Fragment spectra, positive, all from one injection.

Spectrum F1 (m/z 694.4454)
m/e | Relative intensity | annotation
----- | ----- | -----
694.446 | 10000 | precursor
552.518 | 524 | 
184.071 | 485 | 
299.263 | 472 | 
463.219 | 465 | 
289.178 | 432 | C18H25O3+
690.777 | 406 | 
580.056 | 400 | 
418.684 | 387 | 
459.345 | 387 | C29H47O4+
424.187 | 380 | C21H31NO6P+
325.209 | 334 | 
612.752 | 321 | 
692.439 | 262 | 
558.752 | 256 | 
-> [M+H]+ of PC 30:6, C38H64NO8P (rule-based lipid annotation). RT = 9.4 min

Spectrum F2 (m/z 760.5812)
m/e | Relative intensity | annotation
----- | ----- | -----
184.074 | 10000 | 
760.583 | 4426 | precursor
757.561 | 1665 | 
756.557 | 1024 | 
185.076 | 978 | 
758.552 | 588 | 
96.975 | 522 | 
125.003 | 515 | 
605.555 | 449 | C39H73O4+
55.907 | 410 | 
560.788 | 304 | 
620.616 | 304 | 
-> [M+H]+ of PC 34:1, C42H82NO8P (rule-based lipid annotation). RT = 10.9 min

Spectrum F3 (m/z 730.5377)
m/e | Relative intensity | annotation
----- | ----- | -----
184.073 | 10000 | C5H15NO4P+
557.438 | 4290 | 
370.299 | 3611 | C21H40NO4+
378.293 | 3579 | 
370.802 | 3479 | 
730.537 | 3455 | precursor
549.456 | 2976 | 
549.958 | 2966 | 
245.158 | 2133 | 
550.456 | 1918 | 
371.305 | 1818 | 
399.296 | 1495 | 
401.295 | 1414 | 
400.301 | 1348 | 
223.045 | 1091 | 
418.317 | 1058 | 
237.171 | 1050 | C11H25O5+
550.910 | 1050 | 
371.264 | 1033 | 
371.766 | 1033 | 
417.305 | 1033 | 
112.031 | 950 | 
238.175 | 843 | 
557.952 | 835 | 
363.256 | 760 | C22H35O4+
387.293 | 752 | 
415.276 | 735 | 
104.040 | 728 | 
-> Fragments are those of a phosphatidylcholine. Mass fits PC 32:2, C40H76NO8P, as [M+H]+. RT = 10.1 min

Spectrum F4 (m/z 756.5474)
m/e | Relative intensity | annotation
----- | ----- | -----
184.074 | 10000 | 
756.543 | 2844 | 
185.074 | 976 | 
754.471 | 709 | 
753.519 | 635 | 
363.294 | 626 | 
754.576 | 552 | 
146.984 | 442 | C4H4O4P+
623.755 | 405 | 
185.991 | 359 | 
-> C42H79NO8P+; most likely C42H78NO8P as [M+H]+. No structure assigned. Likely class: Glycerophospholipids. Estimated probability 0.95. RT = 11.2 min

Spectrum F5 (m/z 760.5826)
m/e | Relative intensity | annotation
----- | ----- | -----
184.074 | 10000 | C5H15NO4P+
760.584 | 6016 | precursor
578.930 | 1934 | 
135.015 | 1322 | 
579.927 | 1322 | 
478.331 | 1215 | C24H49NO6P+
579.421 | 1149 | 
185.078 | 1033 | 
504.350 | 1025 | 
741.582 | 892 | 
331.214 | 851 | 
479.330 | 777 | 
399.312 | 703 | C23H43O5+
364.275 | 620 | 
742.568 | 612 | C42H81NO7P+ (H2O lost)
313.201 | 603 | C17H29O5+
401.277 | 603 | 
269.135 | 579 | C21H17+
716.999 | 554 | 
742.641 | 537 | 
580.392 | 512 | C29H59NO8P+
339.215 | 504 | C19H31O5+
340.226 | 504 | 
243.157 | 488 | C13H23O4+
559.756 | 488 | 
579.062 | 488 | 
581.914 | 488 | 
402.261 | 479 | 
-> Fragments are those of a phosphatidylcholine. Mass fits PC 34:1, C42H82NO8P, as [M+H]+. RT = 10.1 min

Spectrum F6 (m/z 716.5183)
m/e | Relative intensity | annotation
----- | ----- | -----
184.073 | 10000 | C5H15NO4P+
575.501 | 6230 | C37H67O4+
576.512 | 3103 | C33H71NO4P+
265.254 | 2261 | C18H33O+
135.114 | 1926 | 
713.487 | 1558 | 
121.102 | 1384 | C9H13+
237.221 | 1384 | C16H29O+
164.009 | 1372 | 
340.299 | 1268 | C24H38N+
120.965 | 1257 | 
339.288 | 1257 | C21H39O3+
185.085 | 1130 | 
194.999 | 1107 | 
490.808 | 1072 | 
280.268 | 1061 | 
311.256 | 888 | C19H35O3+
572.506 | 865 | C37H66NO3+
109.104 | 819 | 
247.239 | 807 | 
123.116 | 750 | C9H15+
146.980 | 715 | 
520.772 | 704 | 
282.276 | 692 | 
308.283 | 681 | 
107.086 | 669 | C8H11+
166.126 | 657 | 
137.130 | 646 | 
-> The ion is C39H75NO8P+. Likely class: Glycerophospholipids. Estimated probability 0.97. RT = 11.1 min

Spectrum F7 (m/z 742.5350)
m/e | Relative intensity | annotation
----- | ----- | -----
601.519 | 10000 | C39H69O4+
602.526 | 4470 | C35H73NO4P+
184.072 | 4233 | C5H15NO4P+
742.533 | 3486 | precursor
164.009 | 1638 | 
576.507 | 1625 | C33H71NO4P+
739.526 | 1533 | 
120.965 | 1508 | 
740.516 | 1403 | 
738.502 | 1323 | 
306.279 | 1298 | C20H36NO+
107.086 | 1284 | C8H11+
123.114 | 1245 | 
163.156 | 1232 | 
110.105 | 1154 | 
575.519 | 1154 | 
604.512 | 1114 | 
135.118 | 1088 | C10H15+
285.237 | 1088 | 
339.290 | 1088 | C21H39O3+
125.002 | 1075 | C2H6O4P+
111.115 | 1061 | 
195.003 | 1035 | 
739.584 | 1035 | 
166.016 | 996 | C7H4NO4+
598.494 | 983 | C35H69NO4P+
105.073 | 931 | 
265.246 | 931 | 
-> The ion is C41H77NO8P+. Likely class: Glycerophospholipids. Estimated probability 0.96. RT = 11.6 min

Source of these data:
Mass spectrometer: maXis
Method: C18 reversed-phase UPLC, maXis Q-TOF, positive ESI
Time: day 14 (visit 2)
Clinical group: chronic periodontitis
Dataset: Periodontitis
